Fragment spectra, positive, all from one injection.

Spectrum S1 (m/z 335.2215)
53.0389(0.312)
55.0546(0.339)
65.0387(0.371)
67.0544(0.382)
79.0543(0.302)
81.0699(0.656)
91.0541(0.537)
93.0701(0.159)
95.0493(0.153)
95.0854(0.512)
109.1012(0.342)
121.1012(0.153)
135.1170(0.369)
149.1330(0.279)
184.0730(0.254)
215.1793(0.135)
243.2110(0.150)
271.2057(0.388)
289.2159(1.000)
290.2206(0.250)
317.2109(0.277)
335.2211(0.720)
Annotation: Composition C20H31O4+; not identified further. Observed at 11.1 min.
Peak formulas, by exact mass: 53.0389: C4H5+; 55.0546: C4H7+; 65.0387: C5H5+; 67.0544: C5H7+; 79.0543: C6H7+; 81.0699: C6H9+; 91.0541: C7H7+; 93.0701: C7H9+; 95.0493: C6H7O+; 95.0854: C7H11+; 109.1012: C8H13+; 121.1012: C9H13+; 135.1170: C10H15+; 149.1330: C11H17+ loss of C9H14O4; 184.0730: C9H12O4+•; 215.1793: C16H23+ loss of C4H8O4; 243.2110: C18H27+ loss of C2H4O4; 271.2057: C19H27O+ loss of CH2O2 + H2O; 289.2159: C19H29O2+ loss of CH2O2; 317.2109: C20H29O3+ loss of H2O; 335.2211: precursor

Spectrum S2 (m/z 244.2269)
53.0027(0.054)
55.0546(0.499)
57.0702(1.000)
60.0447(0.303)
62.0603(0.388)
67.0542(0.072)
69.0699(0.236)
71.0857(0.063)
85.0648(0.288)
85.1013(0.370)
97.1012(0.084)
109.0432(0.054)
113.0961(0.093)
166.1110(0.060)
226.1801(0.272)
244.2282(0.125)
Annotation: Likely formula C14H29NO2 ([M+H]+, ion C14H30NO2+). Observed at 15.0 min.
Peak formulas, by exact mass: 53.0027: C3HO+ loss of C11H29NO; 55.0546: C4H7+ loss of C10H23NO2; 57.0702: C4H9+ loss of C10H21NO2; 60.0447: C2H6NO+ loss of C12H24O; 62.0603: C2H8NO+ loss of C12H22O; 67.0542: C5H7+ loss of C9H23NO2; 69.0699: C5H9+ loss of C9H21NO2; 71.0857: C5H11+ loss of C9H19NO2; 85.0648: C5H9O+ loss of C9H21NO; 85.1013: C6H13+ loss of C8H17NO2; 97.1012: C7H13+ loss of C7H17NO2; 113.0961: C7H13O+ loss of C7H17NO; 244.2282: precursor

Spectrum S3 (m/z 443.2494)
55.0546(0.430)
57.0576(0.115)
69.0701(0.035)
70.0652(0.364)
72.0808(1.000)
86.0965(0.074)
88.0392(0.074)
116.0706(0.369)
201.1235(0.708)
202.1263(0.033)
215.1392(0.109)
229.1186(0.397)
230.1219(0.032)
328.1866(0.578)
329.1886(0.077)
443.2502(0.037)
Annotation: Likely formula C20H34N4O7 ([M+H]+, ion C20H35N4O7+). Observed at 5.8 min.
Peak formulas, by exact mass: 55.0546: C4H7+; 70.0652: C4H8N+; 72.0808: C4H10N+; 86.0965: C5H12N+; 88.0392: C3H6NO2+; 116.0706: C5H10NO2+; 201.1235: C9H17N2O3+; 215.1392: C10H19N2O3+; 229.1186: C10H17N2O4+; 328.1866: C15H26N3O5+ loss of C5H9NO2; 443.2502: precursor

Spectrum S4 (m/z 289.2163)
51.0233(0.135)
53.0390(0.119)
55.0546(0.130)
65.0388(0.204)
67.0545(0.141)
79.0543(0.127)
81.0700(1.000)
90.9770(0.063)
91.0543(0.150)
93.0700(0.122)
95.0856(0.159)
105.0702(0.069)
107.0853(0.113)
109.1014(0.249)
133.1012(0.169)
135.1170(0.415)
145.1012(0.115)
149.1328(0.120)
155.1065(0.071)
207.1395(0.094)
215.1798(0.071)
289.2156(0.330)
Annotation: Composition C19H29O2+; not identified further. Observed at 9.1 min.
Peak formulas, by exact mass: 51.0233: C4H3+; 53.0390: C4H5+; 55.0546: C4H7+; 65.0388: C5H5+; 67.0545: C5H7+; 79.0543: C6H7+; 81.0700: C6H9+; 91.0543: C7H7+ loss of C12H22O2; 93.0700: C7H9+ loss of C12H20O2; 95.0856: C7H11+ loss of C12H18O2; 105.0702: C8H9+ loss of C11H20O2; 107.0853: C8H11+ loss of C11H18O2; 109.1014: C8H13+ loss of C11H16O2; 133.1012: C10H13+ loss of C9H16O2; 135.1170: C10H15+ loss of C9H14O2; 145.1012: C11H13+ loss of C8H16O2; 149.1328: C11H17+ loss of C8H12O2; 155.1065: C9H15O2+ loss of C10H14; 215.1798: C16H23+ loss of C3H6O2; 289.2156: precursor

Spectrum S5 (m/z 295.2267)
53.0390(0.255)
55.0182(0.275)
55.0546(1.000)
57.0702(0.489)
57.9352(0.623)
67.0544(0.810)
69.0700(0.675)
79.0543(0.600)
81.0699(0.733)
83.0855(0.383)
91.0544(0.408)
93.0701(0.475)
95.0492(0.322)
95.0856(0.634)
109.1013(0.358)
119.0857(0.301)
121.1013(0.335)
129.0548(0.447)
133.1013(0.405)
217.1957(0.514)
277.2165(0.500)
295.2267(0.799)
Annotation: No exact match. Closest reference: FA 18:2 ([M+H-H2O]+ 263.2369), shifted by +31.9898 (+O2). That gives C18H31O3+. The scaffold is a hypothesis. Observed at 13.6 min.
Peak formulas, by exact mass: 55.0182: C3H3O+; 55.0546: C4H7+; 57.0702: C4H9+; 67.0544: C5H7+; 69.0700: C5H9+; 79.0543: C6H7+; 81.0699: C6H9+; 83.0855: C6H11+; 91.0544: C7H7+; 93.0701: C7H9+; 95.0492: C6H7O+; 95.0856: C7H11+; 109.1013: C8H13+ loss of C10H18O3; 119.0857: C9H11+ loss of C9H20O3; 121.1013: C9H13+ loss of C9H18O3; 129.0548: C6H9O3+ loss of C12H22; 133.1013: C10H13+ loss of C8H18O3; 295.2267: precursor

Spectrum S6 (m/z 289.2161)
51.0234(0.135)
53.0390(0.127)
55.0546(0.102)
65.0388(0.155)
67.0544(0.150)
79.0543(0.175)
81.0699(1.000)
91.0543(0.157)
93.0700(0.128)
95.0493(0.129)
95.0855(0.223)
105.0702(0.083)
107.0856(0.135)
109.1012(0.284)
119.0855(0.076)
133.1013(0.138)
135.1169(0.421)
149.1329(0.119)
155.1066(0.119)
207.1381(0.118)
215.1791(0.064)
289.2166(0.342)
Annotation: Composition C19H29O2+; not identified further. May be an in-source fragment of S1. Observed at 11.1 min.
Peak formulas, by exact mass: 51.0234: C4H3+; 53.0390: C4H5+; 55.0546: C4H7+; 65.0388: C5H5+; 67.0544: C5H7+; 79.0543: C6H7+; 81.0699: C6H9+; 91.0543: C7H7+ loss of C12H22O2; 93.0700: C7H9+ loss of C12H20O2; 95.0493: C6H7O+ loss of C13H22O; 95.0855: C7H11+ loss of C12H18O2; 105.0702: C8H9+ loss of C11H20O2; 107.0856: C8H11+ loss of C11H18O2; 109.1012: C8H13+ loss of C11H16O2; 119.0855: C9H11+ loss of C10H18O2; 133.1013: C10H13+ loss of C9H16O2; 135.1169: C10H15+ loss of C9H14O2; 149.1329: C11H17+ loss of C8H12O2; 155.1066: C9H15O2+ loss of C10H14; 207.1381: C13H19O2+ loss of C6H10; 215.1791: C16H23+ loss of C3H6O2; 289.2166: precursor

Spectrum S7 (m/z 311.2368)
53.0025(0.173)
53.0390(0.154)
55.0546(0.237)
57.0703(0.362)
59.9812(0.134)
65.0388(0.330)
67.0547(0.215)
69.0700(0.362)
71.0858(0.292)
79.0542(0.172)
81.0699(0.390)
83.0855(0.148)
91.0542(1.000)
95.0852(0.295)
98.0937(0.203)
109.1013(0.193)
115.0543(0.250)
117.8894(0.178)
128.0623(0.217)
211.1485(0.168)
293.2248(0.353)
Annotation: Composition C22H31O+; not identified further. Observed at 14.8 min.
Peak formulas, by exact mass: 53.0025: C3HO+; 53.0390: C4H5+; 55.0546: C4H7+; 57.0703: C4H9+; 65.0388: C5H5+; 67.0547: C5H7+; 69.0700: C5H9+; 71.0858: C5H11+; 79.0542: C6H7+; 81.0699: C6H9+; 83.0855: C6H11+; 91.0542: C7H7+; 95.0852: C7H11+; 109.1013: C8H13+; 115.0543: C9H7+ loss of C13H24O; 128.0623: C10H8+•; 211.1485: C16H19+ loss of C6H12O

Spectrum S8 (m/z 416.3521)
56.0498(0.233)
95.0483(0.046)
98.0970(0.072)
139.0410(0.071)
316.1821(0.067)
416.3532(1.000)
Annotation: Composition C27H46NO2+; not identified further. Observed at 7.9 min.
Peak formulas, by exact mass: 56.0498: C3H6N+; 95.0483: C6H7O+; 98.0970: C6H12N+; 416.3532: precursor

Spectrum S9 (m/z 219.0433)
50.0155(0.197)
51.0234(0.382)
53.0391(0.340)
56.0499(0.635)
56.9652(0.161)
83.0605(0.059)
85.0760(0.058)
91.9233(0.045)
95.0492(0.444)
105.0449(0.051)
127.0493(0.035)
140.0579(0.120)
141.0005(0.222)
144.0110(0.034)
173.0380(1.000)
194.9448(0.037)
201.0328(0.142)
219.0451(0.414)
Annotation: Ion C7H11N2O4S+; neutral C7H10N2O4S, RDBE 4; structure open. Observed at 3.6 min.
Peak formulas, by exact mass: 50.0155: C4H2+•; 51.0234: C4H3+ loss of C3H8N2O4S; 53.0391: C4H5+ loss of C3H6N2O4S; 56.0499: C3H6N+ loss of C4H5NO4S; 83.0605: C4H7N2+ loss of C3H4O4S; 85.0760: C4H9N2+ loss of C3H2O4S; 95.0492: C6H7O+ loss of CH4N2O3S; 105.0449: C6H5N2+ loss of CH6O4S; 140.0579: C6H8N2O2+•; 141.0005: C6H5O2S+ loss of CH6N2O2; 173.0380: C6H9N2O2S+ loss of CH2O2; 201.0328: C7H9N2O3S+ loss of H2O; 219.0451: precursor

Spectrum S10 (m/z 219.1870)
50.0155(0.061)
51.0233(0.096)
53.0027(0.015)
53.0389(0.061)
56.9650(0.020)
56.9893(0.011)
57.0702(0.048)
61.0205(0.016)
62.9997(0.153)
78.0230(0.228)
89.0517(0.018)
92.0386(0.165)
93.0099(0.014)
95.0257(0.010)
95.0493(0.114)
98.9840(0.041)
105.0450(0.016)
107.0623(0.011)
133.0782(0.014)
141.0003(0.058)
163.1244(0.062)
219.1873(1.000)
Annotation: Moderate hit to Tributylphosphine oxide, CCCCP(=O)(CCCC)CCCC; C12H27OP as [M+H]+. The formula is firmer than the structure. Observed at 11.1 min.
Peak formulas, by exact mass: 62.9997: CH4OP+ loss of C11H24; 107.0623: C4H12OP+ loss of C8H16; 133.0782: C6H14OP+ loss of C6H14; 163.1244: C8H20OP+ loss of C4H8; 219.1873: precursor

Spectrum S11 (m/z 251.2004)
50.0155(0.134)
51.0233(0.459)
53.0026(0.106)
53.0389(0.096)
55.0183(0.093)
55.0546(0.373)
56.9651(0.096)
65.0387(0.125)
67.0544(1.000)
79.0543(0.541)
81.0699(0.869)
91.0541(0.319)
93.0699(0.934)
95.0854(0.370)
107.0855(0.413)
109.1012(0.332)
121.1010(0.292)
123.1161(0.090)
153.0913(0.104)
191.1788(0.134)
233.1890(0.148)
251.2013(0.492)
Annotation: Composition C16H27O2+; not identified further. Observed at 13.7 min.
Peak formulas, by exact mass: 50.0155: C4H2+•; 51.0233: C4H3+; 53.0026: C3HO+ loss of C13H26O; 53.0389: C4H5+ loss of C12H22O2; 55.0183: C3H3O+ loss of C13H24O; 55.0546: C4H7+ loss of C12H20O2; 65.0387: C5H5+ loss of C11H22O2; 67.0544: C5H7+ loss of C11H20O2; 79.0543: C6H7+ loss of C10H20O2; 81.0699: C6H9+ loss of C10H18O2; 91.0541: C7H7+ loss of C9H20O2; 93.0699: C7H9+ loss of C9H18O2; 95.0854: C7H11+ loss of C9H16O2; 107.0855: C8H11+ loss of C8H16O2; 109.1012: C8H13+ loss of C8H14O2; 121.1010: C9H13+ loss of C7H14O2; 123.1161: C9H15+ loss of C7H12O2; 153.0913: C9H13O2+ loss of C7H14; 191.1788: C14H23+ loss of C2H4O2; 251.2013: precursor

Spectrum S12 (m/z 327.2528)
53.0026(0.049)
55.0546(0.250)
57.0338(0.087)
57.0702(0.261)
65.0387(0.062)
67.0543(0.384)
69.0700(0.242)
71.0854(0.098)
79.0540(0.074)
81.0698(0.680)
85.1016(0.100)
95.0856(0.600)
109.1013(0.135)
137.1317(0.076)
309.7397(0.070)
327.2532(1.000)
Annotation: Composition C19H35O4+; not identified further. Observed at 12.4 min.
Peak formulas, by exact mass: 53.0026: C3HO+; 55.0546: C4H7+; 57.0338: C3H5O+; 57.0702: C4H9+; 65.0387: C5H5+; 67.0543: C5H7+; 69.0700: C5H9+; 71.0854: C5H11+; 79.0540: C6H7+; 81.0698: C6H9+; 85.1016: C6H13+; 95.0856: C7H11+; 109.1013: C8H13+; 137.1317: C10H17+ loss of C9H18O4; 327.2532: precursor

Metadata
Organism: Homo sapiens
MS platform: Q Exactive
Clinical group: first episode psychosis
Material: plasma
Dataset: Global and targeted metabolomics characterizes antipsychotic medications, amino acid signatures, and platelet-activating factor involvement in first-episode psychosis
